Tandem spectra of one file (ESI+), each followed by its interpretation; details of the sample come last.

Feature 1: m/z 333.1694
95.0857	27	C7H11+
107.0855	30	C8H11+
119.0854	33	C9H11+
133.1010	25
145.1010	33
149.0961	27	C10H13O+
157.1012	32
171.1169	34	C13H15+
185.1324	30	C14H17+
209.1330	24	C16H17+
213.1273	29	C15H17O+
227.1431	29	C16H19O+
255.1382	35	C17H19O2+ (loss of C2H6O3)
255.1739	28	C18H23O+ (loss of CH2O4)
266.1470	43
269.1534	28	C18H21O2+ (loss of CH2O2 + H2O)
273.1484	32	C17H21O3+ (loss of C2H4O2)
287.1640	52	C18H23O3+ (loss of CH2O2)
301.1433	26	C18H21O4+ (loss of CH4O)
315.1584	48	C19H23O4+ (loss of H2O)
315.1957	40
333.1686	100	C19H25O5+ (precursor)
Best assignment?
The ion is C19H25O5+. Estimated probability 0.99. It comes off at 7.9 min.

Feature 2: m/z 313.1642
107.0856	19	C8H11+
113.0596	98	C6H9O2+
115.0389	19	C5H7O3+
119.0854	17	C9H11+
121.1011	30	C9H13+
133.1012	39
147.1167	27	C11H15+
161.0962	25	C11H13O+
175.1119	29	C12H15O+
189.0908	18
193.1221	22	C12H17O2+
203.1066	41	C13H15O2+
207.1367	16
217.1222	21	C14H17O2+ (loss of C2H8O4)
221.1170	100	C13H17O3+ (loss of C3H8O3)
231.1012	18	C14H15O3+ (loss of C2H10O3)
235.1318	32
249.1118	67	C14H17O4+ (loss of C2H8O2)
263.1269	34	C15H19O4+ (loss of CH6O2)
267.1213	19
281.1373	34	C15H21O5+ (loss of CH4O)
299.1484	20	C15H23O6+ (loss of CH2)
What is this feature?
C16H25O6+; most likely C16H24O6 as [M+H]+. No structure assigned. Estimated probability 0.95. It comes off at 7.9 min.

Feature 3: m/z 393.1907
81.0699	30	C6H9+
85.0648	85	C5H9O+
105.0699	39	C8H9+
107.0857	36	C8H11+
109.0646	34	C7H9O+
119.0855	36	C9H11+
121.1011	60	C9H13+
131.0852	32	C10H11+
133.1008	32
145.1009	33
157.1010	36
161.0960	31	C11H13O+
163.1121	35	C11H15O+
255.1385	41	C17H19O2+
269.1531	36	C18H21O2+
297.1482	44	C19H21O3+ (loss of C2H8O4)
315.1592	52	C19H23O4+ (loss of C2H6O3)
325.1428	34	C20H21O4+ (loss of CH8O3)
343.1544	34	C20H23O5+ (loss of CH6O2)
361.1643	44	C20H25O6+ (loss of CH4O)
375.1778	34
393.1885	100	C21H29O7+ (precursor)
Best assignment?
The ion is C21H29O7+. Estimated probability 0.98. It comes off at 7.9 min.

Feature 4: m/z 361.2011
95.0856	28	C7H11+
105.0699	34	C8H9+
107.0856	33	C8H11+
109.0648	28	C7H9O+
119.0856	39	C9H11+
131.0853	31	C10H11+
145.1011	33
157.1009	32
161.0957	29	C11H13O+
171.1168	32	C13H15+
185.1317	30	C14H17+
209.1326	28	C16H17+
223.1478	28	C17H19+
241.1218	39	C16H17O2+
255.1381	34	C17H19O2+
269.1533	43	C18H21O2+ (loss of C3H8O3)
283.1689	41	C19H23O2+ (loss of C2H6O3)
301.1429	31	C18H21O4+ (loss of C3H8O)
329.1744	29	C20H25O4+ (loss of CH4O)
343.1571	35
343.1881	35
361.2007	100	C21H29O5+ (precursor)
What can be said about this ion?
The ion is C21H29O5+. Estimated probability 1.00. It comes off at 7.9 min.

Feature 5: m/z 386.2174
88.0757	17	C4H10NO+
107.0853	11	C8H11+
164.1068	13	C10H14NO+
175.1117	10	C12H15O+
203.1066	24	C13H15O2+
206.1539	63	C13H20NO+
213.1284	13
224.1647	100	C13H22NO2+
231.1382	11
235.1327	14	C14H19O3+
259.1332	14	C16H19O3+
273.1484	17	C17H21O3+
287.1273	12	C17H19O4+ (loss of C2H13NO3)
291.1584	16	C17H23O4+ (loss of C2H9NO3)
294.1700	13	C16H24NO4+ (loss of C3H8O3)
301.1432	14	C18H21O4+ (loss of CH11NO3)
319.1536	20	C18H23O5+ (loss of CH9NO2)
323.1841	11	C18H27O5+ (loss of CH5NO2)
333.1694	12	C19H25O5+ (loss of 2 H2O + NH3)
337.1269	11
337.1642	21	C18H25O6+ (loss of CH7NO)
351.1800	21	C19H27O6+ (loss of H2O + NH3)
Annotation?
The ion is C19H32NO7+. Estimated probability 0.99. It comes off at 7.9 min.

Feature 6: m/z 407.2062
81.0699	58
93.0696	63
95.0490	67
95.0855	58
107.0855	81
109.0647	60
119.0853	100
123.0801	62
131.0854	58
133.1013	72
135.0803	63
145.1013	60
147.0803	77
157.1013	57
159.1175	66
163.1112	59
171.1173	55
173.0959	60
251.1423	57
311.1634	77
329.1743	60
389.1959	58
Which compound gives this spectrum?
No confident match or formula. It comes off at 7.9 min.

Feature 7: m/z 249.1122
95.0490	46	C6H7O+
99.0440	98	C5H7O2+
109.0648	83	C7H9O+
119.0855	70	C9H11+
127.0389	48	C6H7O3+
131.0856	48	C10H11+
133.1011	50
137.0597	56	C8H9O2+
143.0855	48	C11H11+
145.1011	69
151.0754	62	C9H11O2+ (loss of C5H6O2)
157.1012	66
161.0960	63	C11H13O+ (loss of C3H4O3)
171.0802	57	C12H11O+ (loss of C2H6O3)
175.0755	52	C11H11O2+ (loss of C3H6O2)
175.1117	77	C12H15O+ (loss of C2H2O3)
189.0910	100	C12H13O2+ (loss of C2H4O2)
189.1272	73
203.1065	93	C13H15O2+ (loss of CH2O2)
231.1014	99	C14H15O3+ (loss of H2O)
231.1374	72
249.1119	91	C14H17O4+ (precursor)
What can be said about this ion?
The ion is C14H17O4+. Estimated probability 0.99. It comes off at 8.0 min.
Candidates for C14H16O4 [M+H]+, with the chance of each: 15% Mycorradicin, CC(C=CC(=O)O)=CC=CC=C(C)C=CC(=O)O; 4% Dykellic acid, C=C1C=C(CCC(=O)O)C(=O)OC1C=CC=CC; 81% none of these

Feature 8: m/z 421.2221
93.0698	100	C7H9+
95.0852	75	C7H11+
105.0698	84	C8H9+
107.0857	85	C8H11+
109.0649	99	C7H9O+
119.0855	86	C9H11+
121.0648	65	C8H9O+
121.1009	67	C9H13+
131.0856	69	C10H11+
133.1010	76
135.0803	77
145.1014	74
147.1168	58	C11H15+
149.0961	61	C10H13O+
157.1011	62
171.1167	62	C13H15+
173.0957	66	C12H13O+
183.1163	62	C14H15+
185.0961	59	C13H13O+
187.1116	62	C13H15O+
215.1065	59	C14H15O2+
283.1689	59	C19H23O2+
Which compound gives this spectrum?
The ion is C23H33O7+. Estimated probability 1.00. It comes off at 8.0 min.

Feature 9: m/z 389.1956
93.0698	12	C7H9+
95.0855	14	C7H11+
105.0698	13	C8H9+
107.0856	17	C8H11+
109.0646	13	C7H9O+
119.0852	16	C9H11+
131.0853	15	C10H11+
133.1013	14
145.1006	14
147.0802	13	C10H11O+
157.1013	13
159.0805	16	C11H11O+
169.1011	12	C13H13+
171.1169	12	C13H15+
175.0756	13	C11H11O2+
211.1120	12	C15H15O+
213.1274	12	C15H17O+
255.1374	13	C17H19O2+
311.1630	13	C20H23O3+ (loss of C2H6O3)
353.1736	12	C22H25O4+ (loss of 2 H2O)
371.1845	17	C22H27O5+ (loss of H2O)
389.1947	100	C22H29O6+ (precursor)
Which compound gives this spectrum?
The ion is C22H29O6+. Estimated probability 1.00. It comes off at 8.0 min.

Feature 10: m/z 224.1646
150.0911	3	C9H12NO+ (loss of C4H10O)
152.1069	4	C9H14NO+ (loss of C4H8O)
163.0991	4
164.1069	23	C10H14NO+ (loss of C3H8O)
178.1225	5	C11H16NO+ (loss of C2H6O)
206.1539	69	C13H20NO+ (loss of H2O)
224.1645	100	C13H22NO2+ (precursor)
Which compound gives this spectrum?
C13H22NO2+; most likely C13H21NO2 as [M+H]+. No structure assigned. Estimated probability 0.86. It comes off at 8.0 min.

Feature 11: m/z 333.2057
107.0856	19	C8H11+
119.0854	17	C9H11+
143.0854	16	C11H11+
145.1010	20
157.1012	24
159.1169	18	C12H15+
173.0961	20	C12H13O+
185.1325	17	C14H17+
213.1276	17	C15H17O+
223.1480	20	C17H19+
227.1430	16	C16H19O+
237.1642	17	C18H21+ (loss of C2H8O4)
241.1587	21	C17H21O+ (loss of C3H8O3)
255.1745	22	C18H23O+ (loss of C2H6O3)
265.1587	30	C19H21O+ (loss of CH8O3)
273.1846	24	C18H25O2+ (loss of C2H4O2)
283.1686	78	C19H23O2+ (loss of CH6O2)
287.1638	32	C18H23O3+ (loss of C2H6O)
301.1788	100	C19H25O3+ (loss of CH4O)
315.1586	20
315.1953	25	C20H27O3+ (loss of H2O)
333.2061	31	C20H29O4+ (precursor)
What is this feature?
The ion is C20H29O4+. Estimated probability 1.00. It comes off at 8.0 min.

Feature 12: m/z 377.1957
81.0701	21	C6H9+
95.0856	28	C7H11+
107.0856	31	C8H11+
109.0649	25	C7H9O+
121.0650	22	C8H9O+
135.0804	22
145.1010	31
157.1010	21
159.1167	23	C12H15+
171.1165	27	C13H15+
239.1425	25	C17H19O+
257.1530	23	C17H21O2+
281.1529	26	C19H21O2+ (loss of C2H8O4)
285.1482	29	C18H21O3+ (loss of C3H8O3)
299.1634	38	C19H23O3+ (loss of C2H6O3)
313.1797	25	C20H25O3+ (loss of CH2O2 + H2O)
327.1590	29	C20H23O4+ (loss of CH6O2)
331.1906	21	C20H27O4+ (loss of CH2O2)
341.1743	22	C21H25O4+ (loss of 2 H2O)
345.1699	28	C20H25O5+ (loss of CH4O)
359.1852	56	C21H27O5+ (loss of H2O)
377.1950	100	C21H29O6+ (precursor)
Annotation?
The ion is C21H29O6+. Estimated probability 1.00. It comes off at 8.0 min.

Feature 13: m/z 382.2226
81.0700	5	C6H9+
125.0596	6	C7H9O2+
133.1010	4
139.0752	9	C8H11O2+
147.1167	9	C11H15+
161.1321	6	C12H17+
195.1377	9	C12H19O2+
217.1222	8	C14H17O2+
245.1162	6
255.1741	7	C18H23O+
259.1685	5	C17H23O2+
273.1844	23	C18H25O2+
283.1686	8	C19H23O2+ (loss of CH9NO4)
287.1638	6	C18H23O3+ (loss of C2H9NO3)
291.1946	18	C18H27O3+ (loss of C2H5NO3)
301.1790	27	C19H25O3+ (loss of CH7NO3)
315.1584	5	C19H23O4+ (loss of CH9NO2)
319.1895	17	C19H27O4+ (loss of CH5NO2)
329.1740	7	C20H25O4+ (loss of 2 H2O + NH3)
333.1694	7	C19H25O5+ (loss of CH7NO)
347.1852	100	C20H27O5+ (loss of H2O + NH3)
365.1960	56	C20H29O6+ (loss of NH3)
What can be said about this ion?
C20H32NO6+; most likely C20H28O6 as [M+NH4]+. No structure assigned. Estimated probability 1.00. It comes off at 8.1 min.

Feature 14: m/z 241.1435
93.0698	16	C7H9+
95.0856	14	C7H11+
107.0855	37	C8H11+
119.0854	18	C9H11+
121.1011	100	C9H13+
123.0802	14	C8H11O+
125.0960	37	C8H13O+
135.0805	13
135.1167	89	C10H15+
145.1012	26
149.0961	23	C10H13O+ (loss of C3H8O3)
163.1117	75	C11H15O+ (loss of C2H6O3)
165.0910	18	C10H13O2+ (loss of C3H8O2)
177.1272	23	C12H17O+ (loss of CH2O2 + H2O)
181.0852	15	C10H13O3+ (loss of C3H8O)
181.1222	48	C11H17O2+ (loss of C2H4O2)
191.1065	26	C12H15O2+ (loss of CH6O2)
195.1370	20	C12H19O2+ (loss of CH2O2)
205.1222	46	C13H17O2+ (loss of 2 H2O)
209.1172	27	C12H17O3+ (loss of CH4O)
223.1324	35	C13H19O3+ (loss of H2O)
241.1425	55	C13H21O4+ (precursor)
What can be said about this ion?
C13H21O4+; most likely C13H20O4 as [M+H]+. No structure assigned. Estimated probability 0.96. It comes off at 8.1 min.

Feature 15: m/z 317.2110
95.0854	20	C7H11+
109.1011	16	C8H13+
119.0853	17	C9H11+
133.1010	17
145.1012	16
157.1009	20
159.1168	17	C12H15+
161.0959	15	C11H13O+
171.1165	19	C13H15+
173.1323	20	C13H17+
183.1162	15	C14H15+
197.1324	17	C15H17+
205.1220	16	C13H17O2+
211.1483	14	C16H19+
217.1222	16	C14H17O2+
219.1376	24	C14H19O2+ (loss of C6H10O)
243.1379	31	C16H19O2+ (loss of C4H10O)
257.1540	14	C17H21O2+ (loss of C3H8O)
271.1691	15	C18H23O2+ (loss of C2H6O)
299.1637	20
299.2001	34	C20H27O2+ (loss of H2O)
317.2109	100	C20H29O3+ (precursor)
Best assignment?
The ion is C20H29O3+. Estimated probability 1.00. It comes off at 8.1 min.

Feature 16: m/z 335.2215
81.0699	22	C6H9+
95.0854	29	C7H11+
119.0854	19	C9H11+
133.1009	17
145.1012	15
159.1167	25	C12H15+
167.0703	17	C9H11O3+
171.1167	22	C13H15+
173.1324	36	C13H17+
185.1322	16	C14H17+
197.1324	18
199.1481	20	C15H19+
205.1221	30	C13H17O2+
217.1224	28	C14H17O2+
219.1378	31	C14H19O2+
243.1377	43
253.1948	15	C19H25+ (loss of CH6O4)
281.1888	16
299.1994	49	C20H27O2+ (loss of 2 H2O)
305.2105	57	C19H29O3+ (loss of CH2O)
317.2101	100	C20H29O3+ (loss of H2O)
335.2211	61	C20H31O4+ (precursor)
Which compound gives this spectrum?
C20H31O4+; most likely C20H30O4 as [M+H]+. No structure assigned. Estimated probability 0.83. It comes off at 8.1 min.

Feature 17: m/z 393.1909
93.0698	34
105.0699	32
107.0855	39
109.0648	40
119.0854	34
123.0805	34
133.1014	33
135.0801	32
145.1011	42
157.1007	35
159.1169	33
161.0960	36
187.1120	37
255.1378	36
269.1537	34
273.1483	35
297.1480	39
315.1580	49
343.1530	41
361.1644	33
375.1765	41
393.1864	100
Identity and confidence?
Unassigned. It comes off at 8.1 min.

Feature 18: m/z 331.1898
105.0700	23	C8H9+
107.0854	27	C8H11+
109.0646	23	C7H9O+
119.0854	25	C9H11+
133.1010	27
143.0852	22	C11H11+
145.1013	22
157.1011	23
169.1010	23	C13H13+
171.1168	23	C13H15+
183.1162	23	C14H15+
197.1320	33	C15H17+
211.1119	30	C15H15O+
211.1477	26	C16H19+
225.1294	29
239.1447	24
253.1586	26	C18H21O+ (loss of C2H6O3)
271.1687	31	C18H23O2+ (loss of C2H4O2)
285.1843	33	C19H25O2+ (loss of CH2O2)
299.1637	22	C19H23O3+ (loss of CH4O)
313.1789	55	C20H25O3+ (loss of H2O)
331.1904	100	C20H27O4+ (precursor)
Which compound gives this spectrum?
The ion is C20H27O4+. Estimated probability 0.99. It comes off at 8.1 min.

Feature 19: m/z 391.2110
93.0697	21	C7H9+
95.0855	20	C7H11+
107.0854	26	C8H11+
109.0648	20	C7H9O+
119.0854	28	C9H11+
121.1010	27	C9H13+
123.0801	20	C8H11O+
131.0854	27	C10H11+
133.1011	20
143.0856	22	C11H11+
145.1014	21
149.0233	100	C8H5O3+
149.0962	21	C10H13O+
157.1007	26
159.1171	21	C12H15+
161.0956	23	C11H13O+
171.1174	20	C13H15+
173.0961	28	C12H13O+
299.1635	20	C19H23O3+ (loss of C3H8O3)
313.1796	27	C20H25O3+ (loss of C2H6O3)
373.2024	35	C22H29O5+ (loss of H2O)
391.2105	86	C22H31O6+ (precursor)
What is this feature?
The ion is C22H31O6+. Estimated probability 1.00. It comes off at 8.1 min.

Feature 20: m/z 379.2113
81.0700	72	C6H9+
95.0857	60	C7H11+
107.0854	62	C8H11+
109.0646	71	C7H9O+
119.0856	83	C9H11+
121.1010	61	C9H13+
133.1011	65
135.0806	61
145.1009	78
147.0804	62	C10H11O+
157.1008	87
159.1167	63	C12H15+
171.1164	63	C13H15+
173.0962	78	C12H13O+
241.1224	75
269.1535	70	C18H21O2+
283.1685	68	C19H23O2+ (loss of C2H8O4)
329.1742	61	C20H25O4+ (loss of CH6O2)
347.1860	59	C20H27O5+ (loss of CH4O)
361.1601	62
361.2020	64	C21H29O5+ (loss of H2O)
379.2117	100	C21H31O6+ (precursor)
Best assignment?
The ion is C21H31O6+. Estimated probability 0.98. It comes off at 8.1 min.

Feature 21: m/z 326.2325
81.0700	5	C6H9+
93.0697	9	C7H9+
97.0648	6	C6H9O+
107.0854	9	C8H11+
111.0439	7	C6H7O2+
121.1012	6	C9H13+
149.1324	65	C11H17+
167.1430	21	C11H19O+
184.1695	34	C11H22NO+
266.2111	39	C16H28NO2+ (loss of C2H4O2)
276.1944	4
291.1576	7
294.2057	100	C17H28NO3+ (loss of CH4O)
309.1672	4
326.2309	26	C18H32NO4+ (precursor)
Best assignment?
The ion is C18H32NO4+. Estimated probability 1.00. It comes off at 8.1 min.

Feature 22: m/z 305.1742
107.0854	25	C8H11+
109.0648	41	C7H9O+
119.0853	27	C9H11+
133.1012	26
145.1010	31
157.1012	36
159.1168	29	C12H15+
171.1167	31	C13H15+
185.0962	25	C13H13O+
185.1325	35	C14H17+
199.1116	27	C14H15O+
199.1477	26	C15H19+
213.1273	25	C15H17O+ (loss of C3H8O3)
227.1072	23	C15H15O2+ (loss of C3H10O2)
227.1427	26	C16H19O+ (loss of C2H6O3)
231.1382	25	C15H19O2+ (loss of C3H6O2)
245.1169	26	C15H17O3+ (loss of C3H8O)
245.1534	44	C16H21O2+ (loss of C2H4O2)
259.1686	39	C17H23O2+ (loss of CH2O2)
269.1532	24	C18H21O2+ (loss of 2 H2O)
287.1635	60	C18H23O3+ (loss of H2O)
305.1740	100	C18H25O4+ (precursor)
Identity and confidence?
The ion is C18H25O4+. Estimated probability 1.00. It comes off at 8.1 min.

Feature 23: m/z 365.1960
93.0698	39	C7H9+
95.0855	46	C7H11+
107.0854	47	C8H11+
119.0854	43	C9H11+
121.1010	47	C9H13+
133.1012	44
135.0803	46
145.1009	54
157.1011	47
159.1168	41	C12H15+
171.1168	51	C13H15+
173.0961	40	C12H13O+
199.1115	51	C14H15O+
213.1274	47	C15H17O+
241.1234	43
269.1532	49	C18H21O2+ (loss of C2H8O4)
273.1481	51	C17H21O3+ (loss of C3H8O3)
287.1636	67	C18H23O3+ (loss of C2H6O3)
315.1583	50	C19H23O4+ (loss of CH6O2)
329.1739	43	C20H25O4+ (loss of 2 H2O)
347.1855	56	C20H27O5+ (loss of H2O)
365.1951	100	C20H29O6+ (precursor)
Annotation?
C20H29O6+; most likely C20H28O6 as [M+H]+. No structure assigned. Estimated probability 0.90. It comes off at 8.1 min.

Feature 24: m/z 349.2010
105.0698	33	C8H9+
107.0855	40	C8H11+
119.0855	45	C9H11+
121.1010	34	C9H13+
133.1012	38
157.1010	40
161.0958	35	C11H13O+
171.1168	35	C13H15+
173.0961	33	C12H13O+
183.1164	33	C14H15+
229.1229	34	C15H17O2+
239.1436	36	C17H19O+
257.1535	36	C17H21O2+ (loss of C3H8O3)
271.1328	36	C17H19O3+ (loss of C3H10O2)
271.1687	53	C18H23O2+ (loss of C2H6O3)
285.1844	36	C19H25O2+ (loss of CH2O2 + H2O)
289.1793	39	C18H25O3+ (loss of C2H4O2)
299.1632	42	C19H23O3+ (loss of CH6O2)
313.1789	36	C20H25O3+ (loss of 2 H2O)
317.1746	35	C19H25O4+ (loss of CH4O)
331.1903	60	C20H27O4+ (loss of H2O)
349.2010	100	C20H29O5+ (precursor)
What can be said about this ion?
The ion is C20H29O5+. Estimated probability 1.00. It comes off at 8.1 min.

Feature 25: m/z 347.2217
85.0648	28	C5H9O+
95.0491	26	C6H7O+
107.0856	31	C8H11+
119.0855	23	C9H11+
127.0753	41	C7H11O2+
135.0805	23
145.1014	22
157.1014	27
159.0805	53	C11H11O+
159.1170	23	C12H15+
171.1168	29	C13H15+
173.0963	33	C12H13O+
177.0910	26	C11H13O2+
181.1010	26	C14H13+
195.1168	30
199.1119	38	C14H15O+
213.1273	28	C15H17O+
217.1227	31	C14H17O2+
273.1483	100	C17H21O3+ (loss of C4H10O)
287.1635	25	C18H23O3+ (loss of C3H8O)
315.1587	22
329.1743	34
Annotation?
C21H31O4+; most likely C21H30O4 as [M+H]+. No structure assigned. Estimated probability 0.83. It comes off at 8.2 min.

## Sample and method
Source given for the study: environmental samples
MS platform: Q Exactive
Preparation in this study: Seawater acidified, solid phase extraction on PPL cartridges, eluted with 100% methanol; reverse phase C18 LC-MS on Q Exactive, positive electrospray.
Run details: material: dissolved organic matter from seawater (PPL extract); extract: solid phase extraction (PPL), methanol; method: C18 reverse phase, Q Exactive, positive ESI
Data set: Lab ETNP 2017 and 2018
